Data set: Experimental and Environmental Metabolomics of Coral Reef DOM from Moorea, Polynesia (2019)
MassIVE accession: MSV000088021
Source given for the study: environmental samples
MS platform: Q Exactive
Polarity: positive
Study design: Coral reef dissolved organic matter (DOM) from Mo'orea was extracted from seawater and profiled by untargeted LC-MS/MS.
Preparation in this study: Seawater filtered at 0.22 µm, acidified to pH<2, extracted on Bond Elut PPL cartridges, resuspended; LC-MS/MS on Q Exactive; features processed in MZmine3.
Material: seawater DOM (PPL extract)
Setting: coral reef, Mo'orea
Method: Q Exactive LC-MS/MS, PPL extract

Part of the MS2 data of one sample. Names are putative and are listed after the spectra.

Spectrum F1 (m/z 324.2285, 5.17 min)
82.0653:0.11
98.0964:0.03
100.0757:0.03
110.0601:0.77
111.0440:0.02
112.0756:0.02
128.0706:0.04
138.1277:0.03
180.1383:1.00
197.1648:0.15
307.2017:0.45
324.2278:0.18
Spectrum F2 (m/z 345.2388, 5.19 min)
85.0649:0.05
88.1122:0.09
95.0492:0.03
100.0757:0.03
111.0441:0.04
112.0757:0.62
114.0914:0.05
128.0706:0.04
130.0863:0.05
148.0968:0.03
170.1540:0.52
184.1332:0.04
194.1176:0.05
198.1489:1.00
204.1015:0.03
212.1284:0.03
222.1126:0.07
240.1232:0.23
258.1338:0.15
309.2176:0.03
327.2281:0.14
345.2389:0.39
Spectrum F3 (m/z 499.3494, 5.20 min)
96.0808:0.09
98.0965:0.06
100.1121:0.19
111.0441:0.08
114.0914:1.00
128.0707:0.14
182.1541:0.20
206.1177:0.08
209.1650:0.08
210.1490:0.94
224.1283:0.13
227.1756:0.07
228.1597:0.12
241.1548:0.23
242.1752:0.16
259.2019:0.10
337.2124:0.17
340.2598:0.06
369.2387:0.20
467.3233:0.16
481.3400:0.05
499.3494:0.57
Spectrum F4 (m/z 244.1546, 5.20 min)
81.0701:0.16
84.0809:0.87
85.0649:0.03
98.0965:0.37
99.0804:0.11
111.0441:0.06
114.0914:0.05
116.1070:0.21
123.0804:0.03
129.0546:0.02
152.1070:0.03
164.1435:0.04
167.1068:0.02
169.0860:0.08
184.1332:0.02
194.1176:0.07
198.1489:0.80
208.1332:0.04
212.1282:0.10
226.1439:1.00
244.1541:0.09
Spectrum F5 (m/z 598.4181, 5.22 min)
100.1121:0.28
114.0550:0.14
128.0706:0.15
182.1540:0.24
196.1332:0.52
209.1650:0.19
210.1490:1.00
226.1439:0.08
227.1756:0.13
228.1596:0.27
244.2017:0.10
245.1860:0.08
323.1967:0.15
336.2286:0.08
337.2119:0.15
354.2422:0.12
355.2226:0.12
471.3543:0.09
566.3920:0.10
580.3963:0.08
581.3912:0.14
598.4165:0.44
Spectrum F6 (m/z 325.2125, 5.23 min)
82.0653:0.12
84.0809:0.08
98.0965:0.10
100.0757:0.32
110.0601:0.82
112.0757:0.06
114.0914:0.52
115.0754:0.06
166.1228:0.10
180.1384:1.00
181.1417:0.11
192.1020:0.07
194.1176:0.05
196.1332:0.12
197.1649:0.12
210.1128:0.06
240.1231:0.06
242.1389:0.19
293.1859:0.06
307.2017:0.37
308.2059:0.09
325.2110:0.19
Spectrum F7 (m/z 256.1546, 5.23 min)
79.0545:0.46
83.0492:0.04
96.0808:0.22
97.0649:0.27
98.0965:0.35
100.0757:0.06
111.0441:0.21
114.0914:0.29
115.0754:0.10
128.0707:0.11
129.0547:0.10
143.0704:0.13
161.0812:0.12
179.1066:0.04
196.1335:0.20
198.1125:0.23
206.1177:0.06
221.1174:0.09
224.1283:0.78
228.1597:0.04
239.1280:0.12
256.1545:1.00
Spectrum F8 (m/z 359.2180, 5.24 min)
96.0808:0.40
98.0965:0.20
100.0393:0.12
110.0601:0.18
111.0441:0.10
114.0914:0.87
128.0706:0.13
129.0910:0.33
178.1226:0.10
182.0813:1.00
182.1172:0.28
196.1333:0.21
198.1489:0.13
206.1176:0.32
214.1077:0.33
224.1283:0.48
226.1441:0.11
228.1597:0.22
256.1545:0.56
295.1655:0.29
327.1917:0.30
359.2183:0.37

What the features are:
F1 (324.2285): Ion formula C17H30N3O3+; adduct and structure open. Estimated probability 0.97.
Fragment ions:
- 82.0653 C5H8N+
- 110.0601 C6H8NO+
- 180.1383 C11H18NO+
- 197.1648 C11H21N2O+
- 307.2017 C17H27N2O3+ (loss of NH3)
- 324.2278 C17H30N3O3+ (precursor)
F2 (345.2388): Tentative composition C17H33N2O5+. Estimated probability 0.53.
Fragment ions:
- 85.0649 C5H9O+
- 88.1122 C5H14N+
- 111.0441 C6H7O2+
- 112.0757 C6H10NO+
- 114.0914 C6H12NO+
- 130.0863 C6H12NO2+
- 170.1540 C10H20NO+
- 184.1332 C10H18NO2+
- 198.1489 C11H20NO2+
- 258.1338 C12H20NO5+ (loss of C5H13N)
- 327.2281 C17H31N2O4+ (loss of H2O)
- 345.2389 C17H33N2O5+ (precursor)
F3 (499.3494): C25H47N4O6+; most likely C25H46N4O6 as [M+H]+. No structure assigned.
Fragment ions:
- 96.0808 C6H10N+
- 98.0965 C6H12N+
- 100.1121 C6H14N+
- 111.0441 C6H7O2+
- 114.0914 C6H12NO+
- 182.1541 C11H20NO+
- 206.1177 C12H16NO2+
- 209.1650 C12H21N2O+
- 210.1490 C12H20NO2+
- 224.1283 C12H18NO3+
- 227.1756 C12H23N2O2+
- 228.1597 C12H22NO3+
- 241.1548 C12H21N2O3+
- 242.1752 C13H24NO3+
- 259.2019 C13H27N2O3+
- 337.2124 C18H29N2O4+
- 340.2598 C18H34N3O3+
- 369.2387 C19H33N2O5+
- 467.3233 C24H43N4O5+ (loss of CH4O)
- 481.3400 C25H45N4O5+ (loss of H2O)
- 499.3494 C25H47N4O6+ (precursor)
F4 (244.1546): Ion formula C12H22NO4+; adduct and structure open.
Fragment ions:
- 81.0701 C6H9+
- 84.0809 C5H10N+
- 98.0965 C6H12N+
- 99.0804 C6H11O+
- 111.0441 C6H7O2+
- 114.0914 C6H12NO+
- 116.1070 C6H14NO+
- 169.0860 C9H13O3+ (loss of C3H9NO)
- 194.1176 C11H16NO2+ (loss of CH6O2)
- 198.1489 C11H20NO2+ (loss of CH2O2)
- 212.1282 C11H18NO3+ (loss of CH4O)
- 226.1439 C12H20NO3+ (loss of H2O)
- 244.1541 C12H22NO4+ (precursor)
F5 (598.4181): C30H56N5O7+; most likely C30H55N5O7 as [M+H]+. No structure assigned. Class: Fatty Acyls. Estimated probability 0.96.
Fragment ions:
- 100.1121 C6H14N+
- 114.0550 C5H8NO2+
- 182.1540 C11H20NO+
- 196.1332 C11H18NO2+
- 209.1650 C12H21N2O+
- 210.1490 C12H20NO2+
- 226.1439 C12H20NO3+
- 227.1756 C12H23N2O2+
- 228.1596 C12H22NO3+
- 244.2017 C12H26N3O2+
- 245.1860 C12H25N2O3+
- 323.1967 C17H27N2O4+
- 336.2286 C18H30N3O3+
- 337.2119 C18H29N2O4+
- 355.2226 C18H31N2O5+
- 471.3543 C24H47N4O5+
- 566.3920 C29H52N5O6+ (loss of CH4O)
- 581.3912 C30H53N4O7+ (loss of NH3)
- 598.4165 C30H56N5O7+ (precursor)
F6 (325.2125): Ion formula C17H29N2O4+; adduct and structure open.
Fragment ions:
- 82.0653 C5H8N+
- 84.0809 C5H10N+
- 98.0965 C6H12N+
- 100.0757 C5H10NO+
- 110.0601 C6H8NO+
- 112.0757 C6H10NO+
- 114.0914 C6H12NO+
- 115.0754 C6H11O2+
- 166.1228 C10H16NO+
- 180.1384 C11H18NO+
- 192.1020 C11H14NO2+
- 194.1176 C11H16NO2+
- 196.1332 C11H18NO2+
- 197.1649 C11H21N2O+
- 210.1128 C11H16NO3+
- 240.1231 C12H18NO4+ (loss of C5H11N)
- 242.1389 C12H20NO4+ (loss of C5H9N)
- 293.1859 C16H25N2O3+ (loss of CH4O)
- 307.2017 C17H27N2O3+ (loss of H2O)
- 325.2110 C17H29N2O4+ (precursor)
F7 (256.1546): Ion formula C13H22NO4+; adduct and structure open. Estimated probability 0.99.
Fragment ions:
- 79.0545 C6H7+
- 83.0492 C5H7O+
- 96.0808 C6H10N+
- 97.0649 C6H9O+
- 98.0965 C6H12N+
- 100.0757 C5H10NO+
- 111.0441 C6H7O2+
- 114.0914 C6H12NO+
- 115.0754 C6H11O2+
- 129.0547 C6H9O3+
- 143.0704 C7H11O3+
- 161.0812 C7H13O4+ (loss of C6H9N)
- 179.1066 C11H15O2+ (loss of C2H7NO2)
- 196.1335 C11H18NO2+ (loss of C2H4O2)
- 198.1125 C10H16NO3+ (loss of C3H6O)
- 206.1177 C12H16NO2+ (loss of CH6O2)
- 221.1174 C13H17O3+ (loss of H2O + NH3)
- 224.1283 C12H18NO3+ (loss of CH4O)
- 228.1597 C12H22NO3+ (loss of CO)
- 239.1280 C13H19O4+ (loss of NH3)
- 256.1545 C13H22NO4+ (precursor)
F8 (359.2180): C17H31N2O6+; most likely C17H30N2O6 as [M+H]+. No structure assigned. Estimated probability 0.97.
Fragment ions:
- 96.0808 C6H10N+
- 98.0965 C6H12N+
- 100.0393 C4H6NO2+
- 110.0601 C6H8NO+
- 111.0441 C6H7O2+
- 114.0914 C6H12NO+
- 129.0910 C7H13O2+
- 178.1226 C11H16NO+
- 182.0813 C9H12NO3+
- 182.1172 C10H16NO2+
- 196.1333 C11H18NO2+
- 198.1489 C11H20NO2+
- 214.1077 C10H16NO4+
- 224.1283 C12H18NO3+
- 226.1441 C12H20NO3+
- 228.1597 C12H22NO3+
- 256.1545 C13H22NO4+
- 295.1655 C15H23N2O4+ (loss of C2H8O2)
- 327.1917 C16H27N2O5+ (loss of CH4O)
- 359.2183 C17H31N2O6+ (precursor)
